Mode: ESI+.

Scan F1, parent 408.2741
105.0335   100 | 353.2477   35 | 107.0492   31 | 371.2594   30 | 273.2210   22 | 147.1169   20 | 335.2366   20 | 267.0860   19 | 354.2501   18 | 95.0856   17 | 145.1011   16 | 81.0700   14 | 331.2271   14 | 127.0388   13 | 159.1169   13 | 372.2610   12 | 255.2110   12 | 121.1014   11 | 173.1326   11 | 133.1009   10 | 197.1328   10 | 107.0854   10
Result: Ion formula C23H38NO5+; adduct and structure open. It comes off at 3.6 min.
Peaks:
- 331.2271 C21H31O3+ loss of C2H7NO2
- 273.2210 C19H29O+
- 255.2110 C19H27+
- 197.1328 C15H17+
- 173.1326 C13H17+
- 159.1169 C12H15+
- 147.1169 C11H15+
- 145.1011 C11H13+
- 133.1009 C10H13+
- 127.0388 C6H7O3+
- 121.1014 C9H13+
- 107.0854 C8H11+
- 107.0492 C7H7O+
- 105.0335 C7H5O+
- 95.0856 C7H11+
- 81.0700 C6H9+

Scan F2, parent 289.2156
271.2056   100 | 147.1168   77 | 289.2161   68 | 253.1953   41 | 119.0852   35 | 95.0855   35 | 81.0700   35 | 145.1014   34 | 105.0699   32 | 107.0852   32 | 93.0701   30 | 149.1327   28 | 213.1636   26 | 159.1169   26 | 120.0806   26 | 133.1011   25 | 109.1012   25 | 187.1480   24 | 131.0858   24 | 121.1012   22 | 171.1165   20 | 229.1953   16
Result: Level 3: C19H28O2 | [M+H]+ | Dehydroepiandrosterone or isomer | CC12CCC3C(CC=C4CC(O)CCC43C)C1CCC2=O Ambiguous: androstanedione (CC12CCC3C(CCC4CC(=O)CCC43C)C1CCC2=O) fits too. Compound class: Steroids and steroid derivatives. It comes off at 3.6 min.
Peaks:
- 289.2161 C19H29O2+ precursor
- 271.2056 C19H27O+ loss of H2O
- 253.1953 C19H25+ loss of 2 H2O
- 213.1636 C16H21+ loss of C3H8O2
- 187.1480 C14H19+
- 171.1165 C13H15+
- 159.1169 C12H15+
- 149.1327 C11H17+
- 147.1168 C11H15+
- 145.1014 C11H13+
- 133.1011 C10H13+
- 131.0858 C10H11+
- 121.1012 C9H13+
- 119.0852 C9H11+
- 109.1012 C8H13+
- 107.0852 C8H11+
- 105.0699 C8H9+
- 95.0855 C7H11+
- 93.0701 C7H9+
- 81.0700 C6H9+

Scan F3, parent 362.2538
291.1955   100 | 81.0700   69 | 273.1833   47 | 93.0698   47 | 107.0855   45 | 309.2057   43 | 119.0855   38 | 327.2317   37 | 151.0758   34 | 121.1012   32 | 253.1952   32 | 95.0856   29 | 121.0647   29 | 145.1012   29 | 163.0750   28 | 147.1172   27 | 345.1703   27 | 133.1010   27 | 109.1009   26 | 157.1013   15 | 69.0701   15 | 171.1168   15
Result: Likely formula C18H32O6 ([M+NH4]+, ion C18H36NO6+). It comes off at 3.6 min.
Peaks:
- 309.2057 C18H29O4+ loss of 2 H2O + NH3
- 291.1955 C18H27O3+ loss of H9NO3
- 171.1168 C13H15+
- 163.0750 C10H11O2+
- 157.1013 C12H13+
- 151.0758 C9H11O2+
- 147.1172 C11H15+
- 145.1012 C11H13+
- 133.1010 C10H13+
- 121.1012 C9H13+
- 121.0647 C8H9O+
- 119.0855 C9H11+
- 109.1009 C8H13+
- 107.0855 C8H11+
- 95.0856 C7H11+
- 93.0698 C7H9+
- 81.0700 C6H9+
- 69.0701 C5H9+

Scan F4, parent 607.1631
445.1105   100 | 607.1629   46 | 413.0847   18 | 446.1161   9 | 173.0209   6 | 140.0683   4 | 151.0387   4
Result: Likely formula C26H32O15 ([M+Na]+, ion C26H32NaO15+). It comes off at 3.7 min.
Chance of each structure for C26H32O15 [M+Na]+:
- COC(=O)C1=COC(OC2OC(CO)C(O)C(O)C2O)C2C(CO)C(O)C(OC(=O)C=Cc3ccc(O)c(O)c3)C12, p=6%
- COC(=O)C1=COC(OC2OC(OC)C(O)C(O)C2O)C2C(CO)C(O)C(OC(=O)C=Cc3ccc(O)c(O)c3)C12, p=5%
- other, p=89%
Peaks:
- 607.1629 C26H32NaO15+ precursor
- 445.1105 C20H22NaO10+
- 413.0847 C19H18NaO9+
- 173.0209 C8H6NaO3+

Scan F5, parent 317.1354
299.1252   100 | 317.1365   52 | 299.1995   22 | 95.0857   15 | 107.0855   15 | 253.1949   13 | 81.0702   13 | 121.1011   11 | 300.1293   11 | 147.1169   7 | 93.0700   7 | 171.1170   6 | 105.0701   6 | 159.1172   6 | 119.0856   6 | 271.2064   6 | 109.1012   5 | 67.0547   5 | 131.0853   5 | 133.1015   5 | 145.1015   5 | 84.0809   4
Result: Likely formula C16H22O5 ([M+Na]+, ion C16H22NaO5+). It comes off at 3.7 min.
Peaks:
- 317.1365 C16H22NaO5+ precursor
- 299.1252 C16H20NaO4+ loss of H2O
- 171.1170 C13H15+
- 159.1172 C12H15+
- 147.1169 C11H15+
- 145.1015 C11H13+
- 133.1015 C10H13+
- 131.0853 C10H11+
- 121.1011 C9H13+
- 119.0856 C9H11+
- 109.1012 C8H13+
- 107.0855 C8H11+
- 105.0701 C8H9+
- 95.0857 C7H11+
- 93.0700 C7H9+
- 81.0702 C6H9+
- 67.0547 C5H7+

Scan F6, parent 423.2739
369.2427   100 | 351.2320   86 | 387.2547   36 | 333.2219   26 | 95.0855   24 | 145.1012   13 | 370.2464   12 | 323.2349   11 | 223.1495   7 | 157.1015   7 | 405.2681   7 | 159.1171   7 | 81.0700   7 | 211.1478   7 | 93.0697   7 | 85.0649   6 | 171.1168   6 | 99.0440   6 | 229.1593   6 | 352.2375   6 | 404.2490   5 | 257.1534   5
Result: Level 3: related to the [M+H-H2O]+ ion of 3alpha,6beta,7beta,12alpha-Tetrahydroxy-5beta-cholan-24-oic Acid, CC(CCC(=O)O)C1CCC2C3C(O)C(O)C4CC(O)CCC4(C)C3CC(O)C12C, with +O (+15.9949 Da). That gives C24H39O6+. The formula is firmer than the structure. It comes off at 3.7 min.
Peaks:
- 387.2547 C24H35O4+ loss of 2 H2O
- 369.2427 C24H33O3+ loss of 3 H2O
- 351.2320 C24H31O2+ loss of H8O4
- 333.2219 C24H29O+ loss of H10O5
- 229.1593 C16H21O+
- 211.1478 C16H19+
- 171.1168 C13H15+
- 159.1171 C12H15+
- 157.1015 C12H13+
- 145.1012 C11H13+
- 95.0855 C7H11+

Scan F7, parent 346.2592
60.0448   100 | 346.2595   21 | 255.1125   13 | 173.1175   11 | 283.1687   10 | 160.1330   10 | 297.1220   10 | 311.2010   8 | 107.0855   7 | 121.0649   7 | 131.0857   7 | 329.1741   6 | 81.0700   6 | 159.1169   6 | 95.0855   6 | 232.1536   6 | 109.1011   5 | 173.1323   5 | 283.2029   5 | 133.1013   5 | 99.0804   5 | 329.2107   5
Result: Ion formula C18H36NO5+; adduct and structure open. It comes off at 3.8 min.
Peaks:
- 346.2595 C18H36NO5+ precursor
- 232.1536 C11H22NO4+
- 173.1323 C13H17+
- 173.1175 C9H17O3+
- 160.1330 C8H18NO2+
- 159.1169 C12H15+
- 133.1013 C10H13+
- 131.0857 C10H11+
- 121.0649 C8H9O+
- 109.1011 C8H13+
- 107.0855 C8H11+
- 99.0804 C6H11O+
- 95.0855 C7H11+
- 81.0700 C6H9+
- 60.0448 C2H6NO+

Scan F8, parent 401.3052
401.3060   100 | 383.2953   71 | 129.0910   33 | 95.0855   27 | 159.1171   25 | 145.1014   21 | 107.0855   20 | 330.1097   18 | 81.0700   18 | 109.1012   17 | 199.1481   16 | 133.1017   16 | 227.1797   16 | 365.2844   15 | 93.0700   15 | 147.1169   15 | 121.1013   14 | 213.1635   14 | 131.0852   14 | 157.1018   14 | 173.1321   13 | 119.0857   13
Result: Level 3: related to the [M+H-2H2O]+ ion of cholic acid, CC(CCC(=O)O)C1CCC2C3C(O)CC4CC(O)CCC4(C)C3CC(O)C12C, with +C2H4 (+28.0313 Da). That gives C26H41O3+. Treat the relationship as a lead only. It comes off at 3.8 min.
Peaks:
- 401.3060 C26H41O3+ precursor
- 383.2953 C26H39O2+ loss of H2O
- 365.2844 C26H37O+ loss of 2 H2O
- 227.1797 C17H23+
- 213.1635 C16H21+
- 199.1481 C15H19+
- 173.1321 C13H17+
- 159.1171 C12H15+
- 157.1018 C12H13+
- 147.1169 C11H15+
- 145.1014 C11H13+
- 133.1017 C10H13+
- 131.0852 C10H11+
- 129.0910 C7H13O2+
- 121.1013 C9H13+
- 119.0857 C9H11+
- 109.1012 C8H13+
- 107.0855 C8H11+
- 95.0855 C7H11+
- 93.0700 C7H9+
- 81.0700 C6H9+

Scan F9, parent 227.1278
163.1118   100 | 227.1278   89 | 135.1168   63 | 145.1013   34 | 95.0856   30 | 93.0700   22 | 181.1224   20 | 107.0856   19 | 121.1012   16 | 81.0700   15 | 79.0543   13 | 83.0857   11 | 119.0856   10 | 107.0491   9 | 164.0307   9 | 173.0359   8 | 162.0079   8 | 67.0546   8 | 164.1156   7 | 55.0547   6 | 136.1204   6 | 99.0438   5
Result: Likely formula C12H18O4 ([M+H]+, ion C12H19O4+). It comes off at 3.9 min.
Peaks:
- 227.1278 C12H19O4+ precursor
- 181.1224 C11H17O2+ loss of CH2O2
- 163.1118 C11H15O+ loss of CH2O2 + H2O
- 145.1013 C11H13+ loss of CH6O4
- 135.1168 C10H15+ loss of C2H4O4
- 121.1012 C9H13+
- 119.0856 C9H11+
- 107.0856 C8H11+
- 107.0491 C7H7O+
- 99.0438 C5H7O2+
- 95.0856 C7H11+
- 93.0700 C7H9+
- 83.0857 C6H11+
- 81.0700 C6H9+
- 79.0543 C6H7+
- 67.0546 C5H7+
- 55.0547 C4H7+

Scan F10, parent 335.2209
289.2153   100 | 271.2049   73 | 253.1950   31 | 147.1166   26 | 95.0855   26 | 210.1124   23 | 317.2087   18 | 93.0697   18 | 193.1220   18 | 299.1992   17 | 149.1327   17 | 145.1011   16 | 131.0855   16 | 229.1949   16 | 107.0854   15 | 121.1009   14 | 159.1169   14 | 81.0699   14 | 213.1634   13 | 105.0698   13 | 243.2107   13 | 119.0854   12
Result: Likely formula C20H30O4 ([M+H]+, ion C20H31O4+). It comes off at 3.9 min.
Chance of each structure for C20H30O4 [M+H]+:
- Agathic acid, C=C1CCC2C(C)(C(=O)O)CCCC2(C)C1CCC(C)=CC(=O)O, p=17%
- C=CC1(C)CC(O)C2(CCC3C(C)(C(=O)O)CCCC3(C)C2=O)C1, p=11%
- CC1(C(=O)O)CCCC2(C)C3CCC4CC3(CCC12)CC4C(=O)O, p=7%
- other, p=65%
Peaks:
- 299.1992 C20H27O2+ loss of 2 H2O
- 289.2153 C19H29O2+ loss of CH2O2
- 271.2049 C19H27O+ loss of CH2O2 + H2O
- 253.1950 C19H25+ loss of CH6O4
- 243.2107 C18H27+ loss of C2H4O4
- 229.1949 C17H25+
- 213.1634 C16H21+
- 193.1220 C12H17O2+
- 159.1169 C12H15+
- 149.1327 C11H17+
- 147.1166 C11H15+
- 145.1011 C11H13+
- 131.0855 C10H11+
- 121.1009 C9H13+
- 119.0854 C9H11+
- 107.0854 C8H11+
- 105.0698 C8H9+
- 95.0855 C7H11+
- 93.0697 C7H9+
- 81.0699 C6H9+

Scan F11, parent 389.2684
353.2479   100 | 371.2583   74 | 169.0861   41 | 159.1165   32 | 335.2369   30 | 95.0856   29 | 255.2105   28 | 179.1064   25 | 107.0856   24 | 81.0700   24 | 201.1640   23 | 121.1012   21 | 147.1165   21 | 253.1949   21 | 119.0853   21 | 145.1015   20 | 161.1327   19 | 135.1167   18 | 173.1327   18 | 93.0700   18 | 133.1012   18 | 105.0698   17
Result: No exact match. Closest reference: a known compound, CC(C(O)CC(=O)O)C1CCC2C3C(O)CC4CC(O)CCC4(C)C3CCC12C ([M+H-H2O]+ 391.2843), shifted by -2.0157 (-H2). That gives C24H37O4+. The scaffold is a hypothesis. It comes off at 3.9 min.
Peaks:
- 371.2583 C24H35O3+ loss of H2O
- 353.2479 C24H33O2+ loss of 2 H2O
- 335.2369 C24H31O+ loss of 3 H2O
- 255.2105 C19H27+
- 253.1949 C19H25+
- 201.1640 C15H21+
- 179.1064 C11H15O2+
- 173.1327 C13H17+
- 169.0861 C9H13O3+
- 161.1327 C12H17+
- 159.1165 C12H15+
- 147.1165 C11H15+
- 145.1015 C11H13+
- 135.1167 C10H15+
- 133.1012 C10H13+
- 121.1012 C9H13+
- 119.0853 C9H11+
- 107.0856 C8H11+
- 105.0698 C8H9+
- 95.0856 C7H11+
- 93.0700 C7H9+

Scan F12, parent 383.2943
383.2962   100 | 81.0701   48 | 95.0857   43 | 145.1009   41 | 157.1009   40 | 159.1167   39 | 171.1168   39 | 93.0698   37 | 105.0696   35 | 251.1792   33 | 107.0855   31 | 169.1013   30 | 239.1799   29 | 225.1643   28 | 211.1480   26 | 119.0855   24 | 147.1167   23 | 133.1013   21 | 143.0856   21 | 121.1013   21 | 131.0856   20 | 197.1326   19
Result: Ion formula C26H39O2+; adduct and structure open. Class: Steroids and steroid derivatives. It comes off at 3.9 min.
Peaks:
- 383.2962 C26H39O2+ precursor
- 251.1792 C19H23+
- 239.1799 C18H23+
- 225.1643 C17H21+
- 211.1480 C16H19+
- 197.1326 C15H17+
- 171.1168 C13H15+
- 169.1013 C13H13+
- 159.1167 C12H15+
- 157.1009 C12H13+
- 147.1167 C11H15+
- 145.1009 C11H13+
- 143.0856 C11H11+
- 133.1013 C10H13+
- 131.0856 C10H11+
- 121.1013 C9H13+
- 119.0855 C9H11+
- 107.0855 C8H11+
- 105.0696 C8H9+
- 95.0857 C7H11+
- 93.0698 C7H9+
- 81.0701 C6H9+

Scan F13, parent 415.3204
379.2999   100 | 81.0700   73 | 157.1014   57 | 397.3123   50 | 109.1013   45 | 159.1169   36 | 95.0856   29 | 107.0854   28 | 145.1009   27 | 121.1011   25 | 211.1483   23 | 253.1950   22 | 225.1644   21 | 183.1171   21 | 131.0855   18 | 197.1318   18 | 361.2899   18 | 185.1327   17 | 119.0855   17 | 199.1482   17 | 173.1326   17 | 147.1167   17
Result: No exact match. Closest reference: 5beta-Bufol, CC(CCCC(C)(O)CO)C1CCC2C3C(O)CC4CC(O)CCC4(C)C3CC(O)C12C ([M+H-2H2O]+ 417.3363), shifted by -2.0157 (-H2). That gives C27H43O3+. The scaffold is a hypothesis. It comes off at 4.0 min.
Peaks:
- 379.2999 C27H39O+ loss of 2 H2O
- 361.2899 C27H37+ loss of 3 H2O
- 253.1950 C19H25+
- 225.1644 C17H21+
- 211.1483 C16H19+
- 199.1482 C15H19+
- 197.1318 C15H17+
- 185.1327 C14H17+
- 183.1171 C14H15+
- 173.1326 C13H17+
- 159.1169 C12H15+
- 157.1014 C12H13+
- 147.1167 C11H15+
- 145.1009 C11H13+
- 131.0855 C10H11+
- 121.1011 C9H13+
- 119.0855 C9H11+
- 109.1013 C8H13+
- 107.0854 C8H11+
- 95.0856 C7H11+

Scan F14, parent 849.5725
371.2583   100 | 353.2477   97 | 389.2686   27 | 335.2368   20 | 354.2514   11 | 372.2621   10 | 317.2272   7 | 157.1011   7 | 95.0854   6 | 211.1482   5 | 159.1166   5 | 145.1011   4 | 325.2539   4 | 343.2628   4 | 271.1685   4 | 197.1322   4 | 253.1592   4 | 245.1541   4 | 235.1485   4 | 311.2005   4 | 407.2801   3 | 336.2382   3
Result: Ion formula C48H81O12+; adduct and structure open. Class: Steroids and steroid derivatives. It comes off at 4.0 min.
Chance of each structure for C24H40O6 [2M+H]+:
- CC(CCC(=O)O)C1CCC2C3C(O)C(O)C4CC(O)CCC4(C)C3CC(O)C12C, p=30%
- 1beta-Hydroxycholic acid, CC(CCC(=O)O)C1CCC2C3C(O)CC4CC(O)CC(O)C4(C)C3CC(O)C12C, p=7%
- 2b-Hydroxycholate, CC(CCC(=O)O)C1CCC2C3C(O)CC4CC(O)C(O)CC4(C)C3CC(O)C12C, p=6%
- CC(CCC(=O)O)C1CCC2C3C(O)CC4(O)CC(O)CCC4(C)C3CC(O)C12C, p=4%
- other, p=53%
Peaks:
- 389.2686 C24H37O4+
- 371.2583 C24H35O3+
- 353.2477 C24H33O2+
- 343.2628 C23H35O2+
- 335.2368 C24H31O+
- 325.2539 C23H33O+
- 317.2272 C24H29+
- 271.1685 C18H23O2+
- 211.1482 C16H19+
- 159.1166 C12H15+
- 157.1011 C12H13+
- 145.1011 C11H13+
- 95.0854 C7H11+

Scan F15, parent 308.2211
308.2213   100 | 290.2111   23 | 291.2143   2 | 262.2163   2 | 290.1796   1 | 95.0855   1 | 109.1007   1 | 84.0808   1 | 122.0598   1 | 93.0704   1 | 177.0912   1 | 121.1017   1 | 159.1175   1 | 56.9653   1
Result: Likely formula C18H29NO3 ([M+H]+, ion C18H30NO3+). It comes off at 4.0 min.
Chance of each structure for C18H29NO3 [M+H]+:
- 1-hydroxy-12-(5-hydroxy-6-methylpyridin-2-yl)dodecan-6-one, Cc1nc(CCCCCCC(=O)CCCCCO)ccc1O, p=6%
- 12-(4-hydroxyanilino)dodecanoic acid, O=C(O)CCCCCCCCCCCNc1ccc(O)cc1, p=4%
- O=C(O)CC1(CN2CC3(CCCCC3)CC2=O)CCCCC1, p=3%
- other, p=87%
Peaks:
- 308.2213 C18H30NO3+ precursor
- 290.2111 C18H28NO2+ loss of H2O
- 262.2163 C17H28NO+ loss of CH2O2

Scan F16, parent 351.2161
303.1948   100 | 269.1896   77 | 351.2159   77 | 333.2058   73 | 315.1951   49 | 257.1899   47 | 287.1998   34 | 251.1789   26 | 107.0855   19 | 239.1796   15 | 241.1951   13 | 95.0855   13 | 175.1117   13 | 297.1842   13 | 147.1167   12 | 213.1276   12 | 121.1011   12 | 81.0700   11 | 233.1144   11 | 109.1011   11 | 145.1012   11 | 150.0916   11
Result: Ion formula C20H31O5+; adduct and structure open. Class: Prenol lipids. It comes off at 4.0 min.
Peaks:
- 351.2159 C20H31O5+ precursor
- 333.2058 C20H29O4+ loss of H2O
- 315.1951 C20H27O3+ loss of 2 H2O
- 303.1948 C19H27O3+ loss of CH4O2
- 297.1842 C20H25O2+ loss of 3 H2O
- 287.1998 C19H27O2+ loss of CH2O2 + H2O
- 269.1896 C19H25O+ loss of CH6O4
- 257.1899 C18H25O+ loss of C2H6O4
- 251.1789 C19H23+
- 241.1951 C18H25+
- 239.1796 C18H23+
- 175.1117 C12H15O+
- 147.1167 C11H15+
- 145.1012 C11H13+
- 121.1011 C9H13+
- 109.1011 C8H13+
- 107.0855 C8H11+
- 95.0855 C7H11+
- 81.0700 C6H9+

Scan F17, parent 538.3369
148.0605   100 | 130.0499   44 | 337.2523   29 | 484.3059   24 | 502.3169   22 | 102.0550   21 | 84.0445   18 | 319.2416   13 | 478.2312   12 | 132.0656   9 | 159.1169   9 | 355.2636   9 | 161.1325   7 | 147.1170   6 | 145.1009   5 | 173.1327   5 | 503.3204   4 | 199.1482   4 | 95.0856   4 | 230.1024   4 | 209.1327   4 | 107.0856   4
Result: Glu-CA, CC(CCC(=O)NC(CCC(=O)O)C(=O)O)C1CCC2C3C(O)CC4CC(O)CCC4(C)C3CC(O)C12C or a close isomer (C29H47NO8, [M+H]+). Class: Steroids and steroid derivatives. It comes off at 4.0 min.
Chance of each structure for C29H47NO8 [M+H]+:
- Glu-CA, CC(CCC(=O)NC(CCC(=O)O)C(=O)O)C1CCC2C3C(O)CC4CC(O)CCC4(C)C3CC(O)C12C, p=36%
- other, p=64%
Peaks:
- 502.3169 C29H44NO6+ loss of 2 H2O
- 484.3059 C29H42NO5+ loss of 3 H2O
- 355.2636 C24H35O2+
- 230.1024 C10H16NO5+
- 209.1327 C16H17+
- 199.1482 C15H19+
- 173.1327 C13H17+
- 161.1325 C12H17+
- 159.1169 C12H15+
- 148.0605 C5H10NO4+
- 147.1170 C11H15+
- 145.1009 C11H13+
- 132.0656 C5H10NO3+
- 130.0499 C5H8NO3+
- 102.0550 C4H8NO2+
- 95.0856 C7H11+
- 84.0445 C4H6NO+

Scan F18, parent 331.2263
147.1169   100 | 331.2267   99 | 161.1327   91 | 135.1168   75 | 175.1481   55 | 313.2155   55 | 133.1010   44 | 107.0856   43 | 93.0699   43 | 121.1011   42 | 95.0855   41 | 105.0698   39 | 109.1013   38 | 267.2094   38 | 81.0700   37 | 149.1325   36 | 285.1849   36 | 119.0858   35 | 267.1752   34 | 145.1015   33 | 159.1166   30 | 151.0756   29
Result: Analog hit: FA 20:4;O | [M+H-H2O]+ | delta +27.9949 | +CO. Ion formula C21H31O3+. The link is tentative. It comes off at 4.1 min.
Peaks:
- 331.2267 C21H31O3+ precursor
- 313.2155 C21H29O2+ loss of H2O
- 285.1849 C19H25O2+ loss of C2H6O
- 175.1481 C13H19+
- 161.1327 C12H17+
- 159.1166 C12H15+
- 149.1325 C11H17+
- 147.1169 C11H15+
- 145.1015 C11H13+
- 135.1168 C10H15+
- 133.1010 C10H13+
- 121.1011 C9H13+
- 119.0858 C9H11+
- 109.1013 C8H13+
- 107.0856 C8H11+
- 105.0698 C8H9+
- 95.0855 C7H11+
- 93.0699 C7H9+
- 81.0700 C6H9+

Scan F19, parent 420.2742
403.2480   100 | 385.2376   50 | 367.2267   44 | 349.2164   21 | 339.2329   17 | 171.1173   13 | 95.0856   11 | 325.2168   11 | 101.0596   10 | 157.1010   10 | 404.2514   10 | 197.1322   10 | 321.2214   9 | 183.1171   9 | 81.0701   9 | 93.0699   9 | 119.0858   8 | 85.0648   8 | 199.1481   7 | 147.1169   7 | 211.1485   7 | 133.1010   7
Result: Level 3: C24H34O5 | [M+NH4]+ | Dehydrocholic acid or isomer | CC(CCC(=O)O)C1CCC2C3C(=O)CC4CC(=O)CCC4(C)C3CC(=O)C12C. Belongs to Steroids and steroid derivatives. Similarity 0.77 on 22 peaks. It comes off at 4.1 min.
Peaks:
- 403.2480 C24H35O5+ loss of NH3
- 385.2376 C24H33O4+ loss of H2O + NH3
- 367.2267 C24H31O3+ loss of 2 H2O + NH3
- 349.2164 C24H29O2+ loss of H9NO3
- 339.2329 C23H31O2+ loss of CH7NO3
- 321.2214 C23H29O+ loss of CH9NO4
- 211.1485 C16H19+
- 197.1322 C15H17+
- 183.1171 C14H15+
- 171.1173 C13H15+
- 157.1010 C12H13+
- 147.1169 C11H15+
- 119.0858 C9H11+
- 95.0856 C7H11+
- 93.0699 C7H9+

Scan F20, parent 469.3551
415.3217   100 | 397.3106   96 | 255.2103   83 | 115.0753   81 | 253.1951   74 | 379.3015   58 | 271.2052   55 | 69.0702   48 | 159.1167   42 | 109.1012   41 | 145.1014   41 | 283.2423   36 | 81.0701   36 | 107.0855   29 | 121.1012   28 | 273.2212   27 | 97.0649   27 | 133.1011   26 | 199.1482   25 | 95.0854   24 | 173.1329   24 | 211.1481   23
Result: Likely formula C27H48O6 ([M+H]+, ion C27H49O6+). Class: Steroids and steroid derivatives. It comes off at 4.2 min.
Peaks:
- 415.3217 C27H43O3+ loss of 3 H2O
- 397.3106 C27H41O2+ loss of H8O4
- 379.3015 C27H39O+ loss of H10O5
- 255.2103 C19H27+
- 253.1951 C19H25+
- 211.1481 C16H19+
- 199.1482 C15H19+
- 173.1329 C13H17+
- 159.1167 C12H15+
- 145.1014 C11H13+
- 133.1011 C10H13+
- 121.1012 C9H13+
- 115.0753 C6H11O2+
- 109.1012 C8H13+
- 107.0855 C8H11+
- 97.0649 C6H9O+
- 95.0854 C7H11+
- 81.0701 C6H9+
- 69.0702 C5H9+

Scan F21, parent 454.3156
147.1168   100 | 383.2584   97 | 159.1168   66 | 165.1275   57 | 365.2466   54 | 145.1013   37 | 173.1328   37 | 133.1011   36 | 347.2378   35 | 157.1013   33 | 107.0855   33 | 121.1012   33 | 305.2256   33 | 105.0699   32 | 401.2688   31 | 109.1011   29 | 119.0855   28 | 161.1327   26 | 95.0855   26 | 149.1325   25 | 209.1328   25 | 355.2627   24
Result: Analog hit: cholic acid | CC(CCC(=O)O)C1CCC2C3C(O)CC4CC(O)CCC4(C)C3CC(O)C12C | [M+NH4]+ | delta +27.9949 | +CO. Likely C25H40O6, observed as [M+NH4]+. The link is tentative. It comes off at 4.3 min.
Peaks:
- 383.2584 C25H35O3+ loss of H9NO3
- 365.2466 C25H33O2+ loss of H11NO4
- 355.2627 C24H35O2+ loss of CH9NO4
- 173.1328 C13H17+
- 161.1327 C12H17+
- 159.1168 C12H15+
- 157.1013 C12H13+
- 149.1325 C11H17+
- 147.1168 C11H15+
- 145.1013 C11H13+
- 133.1011 C10H13+
- 121.1012 C9H13+
- 119.0855 C9H11+
- 109.1011 C8H13+
- 107.0855 C8H11+
- 105.0699 C8H9+
- 95.0855 C7H11+

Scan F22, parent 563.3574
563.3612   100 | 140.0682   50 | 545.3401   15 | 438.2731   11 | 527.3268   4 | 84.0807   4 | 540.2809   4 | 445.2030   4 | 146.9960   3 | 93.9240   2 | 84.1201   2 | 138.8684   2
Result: No confident match or formula. It comes off at 4.3 min.

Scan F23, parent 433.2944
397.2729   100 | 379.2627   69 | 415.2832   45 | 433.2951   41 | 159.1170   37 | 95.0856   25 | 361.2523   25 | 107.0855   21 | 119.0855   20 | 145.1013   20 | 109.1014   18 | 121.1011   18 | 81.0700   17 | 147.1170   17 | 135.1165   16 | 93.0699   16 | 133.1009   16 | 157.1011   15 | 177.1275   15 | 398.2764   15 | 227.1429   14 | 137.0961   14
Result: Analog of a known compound (CC(CCC(=O)O)C1CCC2C3C(=O)CC4CC(=O)CCC4(C)C3CCC12C); mass difference +44.0262, +C2H4O. Ion C26H41O5+, neutral C26H40O5. The scaffold is a hypothesis. It comes off at 4.3 min.
Peaks:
- 433.2951 C26H41O5+ precursor
- 379.2627 C26H35O2+ loss of 3 H2O
- 361.2523 C26H33O+ loss of H8O4
- 227.1429 C16H19O+
- 177.1275 C12H17O+
- 159.1170 C12H15+
- 157.1011 C12H13+
- 147.1170 C11H15+
- 145.1013 C11H13+
- 137.0961 C9H13O+
- 135.1165 C10H15+
- 133.1009 C10H13+
- 121.1011 C9H13+
- 119.0855 C9H11+
- 109.1014 C8H13+
- 107.0855 C8H11+
- 95.0856 C7H11+
- 93.0699 C7H9+
- 81.0700 C6H9+

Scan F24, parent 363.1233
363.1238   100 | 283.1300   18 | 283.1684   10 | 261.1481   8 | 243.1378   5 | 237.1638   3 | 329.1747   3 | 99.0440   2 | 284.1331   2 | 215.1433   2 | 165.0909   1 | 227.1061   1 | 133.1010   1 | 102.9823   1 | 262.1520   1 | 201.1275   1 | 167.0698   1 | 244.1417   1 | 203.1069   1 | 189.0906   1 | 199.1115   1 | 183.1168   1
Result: Likely formula C17H24O5S ([M+Na]+, ion C17H24NaO5S+). Another ion of the same compound would help confirm this. It comes off at 4.4 min.
Peaks:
- 363.1238 C17H24NaO5S+ precursor
- 283.1300 C16H20NaO3+ loss of CH4O2S
- 261.1481 C16H21O3+
- 227.1061 C15H15O2+
- 215.1433 C15H19O+
- 201.1275 C14H17O+
- 165.0909 C10H13O2+
- 133.1010 C10H13+
- 102.9823 CH4NaO2S+
- 99.0440 C5H7O2+

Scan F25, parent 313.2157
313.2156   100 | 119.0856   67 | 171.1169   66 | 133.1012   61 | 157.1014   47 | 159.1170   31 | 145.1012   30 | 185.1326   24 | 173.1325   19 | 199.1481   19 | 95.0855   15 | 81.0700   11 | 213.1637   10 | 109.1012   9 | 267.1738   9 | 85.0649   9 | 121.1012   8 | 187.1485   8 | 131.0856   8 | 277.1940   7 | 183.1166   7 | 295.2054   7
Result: Best ion formula, uncertain: C21H29O2+. It comes off at 4.5 min.
Peaks:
- 313.2156 C21H29O2+ precursor
- 295.2054 C21H27O+ loss of H2O
- 277.1940 C21H25+ loss of 2 H2O
- 267.1738 C19H23O+ loss of C2H6O
- 213.1637 C16H21+
- 199.1481 C15H19+
- 187.1485 C14H19+
- 185.1326 C14H17+
- 183.1166 C14H15+
- 173.1325 C13H17+
- 171.1169 C13H15+
- 159.1170 C12H15+
- 157.1014 C12H13+
- 145.1012 C11H13+
- 133.1012 C10H13+
- 131.0856 C10H11+
- 121.1012 C9H13+
- 119.0856 C9H11+
- 109.1012 C8H13+
- 95.0855 C7H11+
- 85.0649 C5H9O+
- 81.0700 C6H9+

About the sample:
Organism or sample type: Rattus norvegicus
Acquired on: maXis
Material: feces
Method: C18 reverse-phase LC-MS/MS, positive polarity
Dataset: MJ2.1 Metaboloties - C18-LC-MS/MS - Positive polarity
Keywords: MJ2.1 metabolites
